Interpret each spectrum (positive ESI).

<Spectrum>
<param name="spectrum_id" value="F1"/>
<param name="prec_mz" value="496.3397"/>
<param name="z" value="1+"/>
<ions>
<ion Mz="58.0659" height="7.31" label="C3H8N+"/>
<ion Mz="95.0858" height="4.12" label="C7H11+"/>
<ion Mz="104.1073" height="64.55" label="C5H14NO+"/>
<ion Mz="155.0103" height="5.86" label="C3H8O5P+"/>
<ion Mz="184.0731" height="40.09" label="C5H15NO4P+"/>
<ion Mz="325.2730" height="100.00"/>
</ions>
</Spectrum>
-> Level 3: LPC 16:0 | C24H50NO7P | [M+H]+. Elutes at 12.7 min.

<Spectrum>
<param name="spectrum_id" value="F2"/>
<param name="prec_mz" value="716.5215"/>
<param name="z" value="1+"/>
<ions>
<ion Mz="81.0703" height="6.60" label="C6H9+"/>
<ion Mz="83.0860" height="5.82" label="C6H11+"/>
<ion Mz="89.0602" height="5.81"/>
<ion Mz="95.0859" height="15.82" label="C7H11+"/>
<ion Mz="109.1014" height="5.80" label="C8H13+"/>
<ion Mz="111.1169" height="5.43" label="C8H15+"/>
<ion Mz="121.1009" height="7.79" label="C9H13+"/>
<ion Mz="237.2204" height="5.57"/>
<ion Mz="265.2512" height="5.32"/>
<ion Mz="575.5026" height="100.00"/>
<ion Mz="576.5050" height="49.76"/>
</ions>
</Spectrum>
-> Lipid: PE 34:2 (C39H74NO8P, [M+H]+). Elutes at 12.8 min.

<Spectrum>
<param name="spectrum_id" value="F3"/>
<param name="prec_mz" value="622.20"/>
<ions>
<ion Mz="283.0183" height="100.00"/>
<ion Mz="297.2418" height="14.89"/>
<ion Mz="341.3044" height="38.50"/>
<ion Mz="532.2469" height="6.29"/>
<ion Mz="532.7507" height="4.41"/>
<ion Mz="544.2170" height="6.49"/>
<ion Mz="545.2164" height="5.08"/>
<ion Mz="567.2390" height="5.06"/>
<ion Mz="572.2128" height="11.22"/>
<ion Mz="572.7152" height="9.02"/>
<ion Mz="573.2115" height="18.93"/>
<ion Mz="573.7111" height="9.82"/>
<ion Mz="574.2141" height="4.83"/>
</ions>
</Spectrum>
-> Unknown. Elutes at 12.8 min.

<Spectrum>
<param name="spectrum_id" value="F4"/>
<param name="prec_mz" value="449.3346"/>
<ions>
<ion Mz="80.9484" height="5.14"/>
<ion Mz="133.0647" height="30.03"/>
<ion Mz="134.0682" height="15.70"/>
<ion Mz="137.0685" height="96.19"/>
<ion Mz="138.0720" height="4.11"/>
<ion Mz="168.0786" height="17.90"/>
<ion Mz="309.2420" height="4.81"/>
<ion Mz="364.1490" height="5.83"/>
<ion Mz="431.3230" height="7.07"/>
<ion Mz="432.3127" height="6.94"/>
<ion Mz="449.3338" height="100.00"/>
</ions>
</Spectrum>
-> Unknown. Elutes at 13.1 min.

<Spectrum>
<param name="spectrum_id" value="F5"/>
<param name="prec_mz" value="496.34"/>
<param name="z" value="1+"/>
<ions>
<ion Mz="104.1073" height="49.49" label="C5H14NO+"/>
<ion Mz="155.0101" height="5.30" label="C3H8O5P+"/>
<ion Mz="184.0730" height="30.22" label="C5H15NO4P+"/>
<ion Mz="325.2730" height="100.00"/>
</ions>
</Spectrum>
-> LPC 16:0, C24H50NO7P, [M+H]+; lysophosphatidylcholine by its class-specific fragments. The spectrum gives chain length, not branching or attachment site. Elutes at 13.2 min.

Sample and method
Organism or sample type: Theonella swinhoei
MS platform: Q Exactive
Preparation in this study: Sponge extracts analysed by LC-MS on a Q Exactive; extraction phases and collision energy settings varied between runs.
Study: Theonella swinhoei (white chemotype)
MassIVE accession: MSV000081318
